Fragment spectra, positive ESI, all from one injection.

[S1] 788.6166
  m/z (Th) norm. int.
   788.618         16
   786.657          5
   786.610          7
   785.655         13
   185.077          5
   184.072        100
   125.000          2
[M+H]+ of PC 36:1, C44H86NO8P (rule-based lipid annotation). Eluted at 5.5 min.
Fragment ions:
- m/z 788.618 precursor
- m/z 184.072 C5H15NO4P+

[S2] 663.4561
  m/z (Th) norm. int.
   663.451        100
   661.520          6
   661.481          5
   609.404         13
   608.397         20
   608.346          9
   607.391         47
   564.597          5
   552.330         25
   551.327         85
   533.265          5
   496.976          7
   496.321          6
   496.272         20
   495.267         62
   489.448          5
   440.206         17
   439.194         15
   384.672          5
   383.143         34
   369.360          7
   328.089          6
Composition C42H64O4P+; not identified further. Likely class: Organic phosphoric acids and derivatives. Eluted at 6.3 min.
Fragment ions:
- m/z 663.451 precursor
- m/z 609.404 C38H58O4P+
- m/z 607.391 C38H56O4P+
- m/z 551.327 C34H48O4P+
- m/z 495.267 C30H40O4P+
- m/z 383.143 C22H24O4P+

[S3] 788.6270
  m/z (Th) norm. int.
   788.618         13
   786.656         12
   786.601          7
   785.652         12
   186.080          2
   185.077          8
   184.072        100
Likely formula C44H86NO8P ([M+H]+, ion C44H87NO8P+). Likely class: Glycerophospholipids. Eluted at 5.5 min.
Fragment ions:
- m/z 788.618 precursor
- m/z 184.072 C5H15NO4P+

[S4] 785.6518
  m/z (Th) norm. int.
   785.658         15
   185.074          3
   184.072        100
Fragments are those of a sphingomyelin. Mass fits SM 40:2;O2, C45H89N2O6P, as [M+H]+. Eluted at 5.8 min.
Fragment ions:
- m/z 785.658 precursor
- m/z 184.072 C5H15NO4P+

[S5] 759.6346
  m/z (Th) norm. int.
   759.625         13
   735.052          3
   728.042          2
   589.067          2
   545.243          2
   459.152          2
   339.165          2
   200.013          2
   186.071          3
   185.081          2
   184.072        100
sphingomyelin; SM 38:1;O2; C43H87N2O6P; [M+H]+. Eluted at 5.3 min.
Fragment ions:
- m/z 184.072 C5H15NO4P+

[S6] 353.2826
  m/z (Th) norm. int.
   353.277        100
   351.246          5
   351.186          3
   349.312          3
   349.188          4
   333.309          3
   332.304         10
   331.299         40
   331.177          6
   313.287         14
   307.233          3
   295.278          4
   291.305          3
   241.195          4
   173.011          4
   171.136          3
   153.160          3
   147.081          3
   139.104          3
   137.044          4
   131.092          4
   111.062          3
No annotation. Eluted at 5.4 min.

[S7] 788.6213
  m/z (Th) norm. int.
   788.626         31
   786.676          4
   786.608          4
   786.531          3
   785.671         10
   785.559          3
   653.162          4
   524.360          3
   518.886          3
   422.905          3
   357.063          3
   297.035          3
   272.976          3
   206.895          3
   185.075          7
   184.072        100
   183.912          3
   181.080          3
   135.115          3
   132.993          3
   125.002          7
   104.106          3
Lipid: PC 36:1 (C44H86NO8P, [M+H]+). Eluted at 7.4 min.
Fragment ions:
- m/z 184.072 C5H15NO4P+

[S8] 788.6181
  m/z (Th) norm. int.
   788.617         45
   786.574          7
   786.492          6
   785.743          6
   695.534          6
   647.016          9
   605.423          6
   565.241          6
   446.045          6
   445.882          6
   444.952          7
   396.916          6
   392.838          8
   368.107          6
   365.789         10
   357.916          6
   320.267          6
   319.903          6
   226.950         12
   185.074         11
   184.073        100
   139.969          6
PC 36:1, C44H86NO8P, [M+H]+; phosphatidylcholine by its class-specific fragments. Eluted at 7.4 min.
Fragment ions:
- m/z 788.617 precursor
- m/z 695.534 C41H76O6P+
- m/z 605.423 C32H62O8P+
- m/z 184.073 C5H15NO4P+

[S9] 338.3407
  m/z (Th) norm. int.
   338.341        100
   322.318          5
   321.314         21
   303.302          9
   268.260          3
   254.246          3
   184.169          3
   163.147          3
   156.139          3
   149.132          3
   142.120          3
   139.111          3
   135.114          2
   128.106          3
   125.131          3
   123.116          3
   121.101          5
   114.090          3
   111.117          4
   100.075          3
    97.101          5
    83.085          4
C22H43NO, seen as [M+H]+: FA 22:1 amide. Eluted at 6.0 min.
Fragment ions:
- m/z 338.341 precursor
- m/z 321.314 C22H41O+
- m/z 303.302 C22H39+
- m/z 254.246 C16H32NO+
- m/z 184.169 C11H22NO+
- m/z 163.147 C12H19+
- m/z 156.139 C9H18NO+
- m/z 149.132 C11H17+
- m/z 139.111 C9H15O+
- m/z 128.106 C7H14NO+
- m/z 125.131 C9H17+
- m/z 123.116 C9H15+
- m/z 121.101 C9H13+
- m/z 114.090 C6H12NO+
- m/z 111.117 C8H15+
- m/z 100.075 C5H10NO+
- m/z 97.101 C7H13+
- m/z 83.085 C6H11+

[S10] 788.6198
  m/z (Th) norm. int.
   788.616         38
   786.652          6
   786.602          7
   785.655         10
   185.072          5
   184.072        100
Lipid: PC 36:1 (C44H86NO8P, [M+H]+). Eluted at 5.7 min.
Fragment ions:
- m/z 788.616 precursor
- m/z 184.072 C5H15NO4P+

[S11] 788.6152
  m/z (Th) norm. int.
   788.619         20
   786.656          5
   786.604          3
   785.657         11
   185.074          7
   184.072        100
Fragments are those of a phosphatidylcholine. Mass fits PC 36:1, C44H86NO8P, as [M+H]+. Eluted at 5.6 min.
Fragment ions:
- m/z 788.619 precursor
- m/z 184.072 C5H15NO4P+

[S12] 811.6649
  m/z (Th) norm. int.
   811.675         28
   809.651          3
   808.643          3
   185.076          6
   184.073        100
[M+H]+ of SM 42:3;O2, C47H91N2O6P (rule-based lipid annotation). Eluted at 5.6 min.
Fragment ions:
- m/z 811.675 precursor
- m/z 184.073 C5H15NO4P+

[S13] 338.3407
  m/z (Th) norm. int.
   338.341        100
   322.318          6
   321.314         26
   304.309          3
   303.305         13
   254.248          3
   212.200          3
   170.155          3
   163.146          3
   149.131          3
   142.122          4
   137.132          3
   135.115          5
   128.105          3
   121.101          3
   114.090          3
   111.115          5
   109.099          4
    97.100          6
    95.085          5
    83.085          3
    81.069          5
[M+H]+ of FA 22:1 amide, C22H43NO; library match, given at the level the spectrum supports. Eluted at 5.9 min.
Fragment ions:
- m/z 338.341 precursor
- m/z 321.314 C22H41O+
- m/z 303.305 C22H39+
- m/z 254.248 C16H32NO+
- m/z 212.200 C13H26NO+
- m/z 170.155 C10H20NO+
- m/z 149.131 C11H17+
- m/z 142.122 C8H16NO+
- m/z 137.132 C10H17+
- m/z 135.115 C10H15+
- m/z 121.101 C9H13+
- m/z 114.090 C6H12NO+
- m/z 111.115 C8H15+
- m/z 109.099 C8H13+
- m/z 97.100 C7H13+
- m/z 95.085 C7H11+
- m/z 83.085 C6H11+
- m/z 81.069 C6H9+

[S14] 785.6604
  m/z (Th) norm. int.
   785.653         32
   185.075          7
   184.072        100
Lipid SM 40:2;O2 (C45H89N2O6P, [M+H]+); chains and positions are not fixed. Eluted at 5.3 min.
Fragment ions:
- m/z 785.653 precursor
- m/z 184.072 C5H15NO4P+

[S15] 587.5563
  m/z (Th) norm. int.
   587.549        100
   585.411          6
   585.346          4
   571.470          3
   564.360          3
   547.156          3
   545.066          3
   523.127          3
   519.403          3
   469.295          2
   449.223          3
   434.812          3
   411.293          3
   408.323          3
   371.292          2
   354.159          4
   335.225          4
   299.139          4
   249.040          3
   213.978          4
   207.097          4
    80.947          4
Unknown. Eluted at 5.4 min.

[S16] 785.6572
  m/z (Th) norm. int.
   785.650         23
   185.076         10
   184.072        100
sphingomyelin; SM 40:2;O2; C45H89N2O6P; [M+H]+. Eluted at 5.3 min.
Fragment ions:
- m/z 785.650 precursor
- m/z 184.072 C5H15NO4P+

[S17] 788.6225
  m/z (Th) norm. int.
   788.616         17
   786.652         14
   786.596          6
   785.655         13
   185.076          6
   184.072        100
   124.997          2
Likely formula C44H86NO8P ([M+H]+, ion C44H87NO8P+). Eluted at 5.4 min.
Fragment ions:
- m/z 788.616 precursor
- m/z 184.072 C5H15NO4P+

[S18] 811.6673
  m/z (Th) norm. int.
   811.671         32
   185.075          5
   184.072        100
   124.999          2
[M+H]+ of SM 42:3;O2, C47H91N2O6P (rule-based lipid annotation). Eluted at 5.4 min.
Fragment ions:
- m/z 811.671 precursor
- m/z 184.072 C5H15NO4P+

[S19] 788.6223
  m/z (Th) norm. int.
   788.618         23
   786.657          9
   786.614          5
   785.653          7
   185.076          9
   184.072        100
Likely formula C44H86NO8P ([M+H]+, ion C44H87NO8P+). Likely class: Glycerophospholipids. Eluted at 5.6 min.
Fragment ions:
- m/z 788.618 precursor
- m/z 184.072 C5H15NO4P+

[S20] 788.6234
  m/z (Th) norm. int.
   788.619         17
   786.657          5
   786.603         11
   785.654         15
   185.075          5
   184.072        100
Likely formula C44H86NO8P ([M+H]+, ion C44H87NO8P+). Eluted at 5.4 min.
Fragment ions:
- m/z 788.619 precursor
- m/z 184.072 C5H15NO4P+

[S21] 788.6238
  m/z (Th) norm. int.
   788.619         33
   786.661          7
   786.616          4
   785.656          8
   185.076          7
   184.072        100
Likely formula C44H86NO8P ([M+H]+, ion C44H87NO8P+). Likely class: Glycerophospholipids. Eluted at 5.7 min.
Fragment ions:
- m/z 788.619 precursor
- m/z 184.072 C5H15NO4P+

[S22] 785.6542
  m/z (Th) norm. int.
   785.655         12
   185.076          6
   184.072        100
sphingomyelin; SM 40:2;O2; C45H89N2O6P; [M+H]+. Eluted at 5.9 min.
Fragment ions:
- m/z 785.655 precursor
- m/z 184.072 C5H15NO4P+

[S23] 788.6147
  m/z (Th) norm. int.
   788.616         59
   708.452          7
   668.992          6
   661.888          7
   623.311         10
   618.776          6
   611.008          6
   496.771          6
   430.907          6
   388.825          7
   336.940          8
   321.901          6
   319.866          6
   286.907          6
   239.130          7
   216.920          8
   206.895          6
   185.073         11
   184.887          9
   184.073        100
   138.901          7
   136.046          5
[M+H]+ of PC 36:1, C44H86NO8P (rule-based lipid annotation). Eluted at 7.3 min.
Fragment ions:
- m/z 788.616 precursor
- m/z 184.073 C5H15NO4P+

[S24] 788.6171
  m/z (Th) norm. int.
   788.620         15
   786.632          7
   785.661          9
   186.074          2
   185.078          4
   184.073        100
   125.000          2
Level 3: PC 36:1 | C44H86NO8P | [M+H]+. Eluted at 5.4 min.
Fragment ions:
- m/z 788.620 precursor
- m/z 184.073 C5H15NO4P+

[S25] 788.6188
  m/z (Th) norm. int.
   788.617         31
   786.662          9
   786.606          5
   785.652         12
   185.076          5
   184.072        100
Lipid: PC 36:1 (C44H86NO8P, [M+H]+). Eluted at 5.6 min.
Fragment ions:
- m/z 788.617 precursor
- m/z 184.072 C5H15NO4P+

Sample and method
Sample origin: Homo sapiens
Mass spectrometer: maXis
Preparation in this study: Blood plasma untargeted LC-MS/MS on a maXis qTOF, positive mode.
Clinical group: after antibiotics
Material: blood plasma
Treatment: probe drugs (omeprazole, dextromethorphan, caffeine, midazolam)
Method: LC-MS/MS positive mode maXis
Time: 030 min after dosing
Data set: INN - Drug Metabolism Blood
Accession: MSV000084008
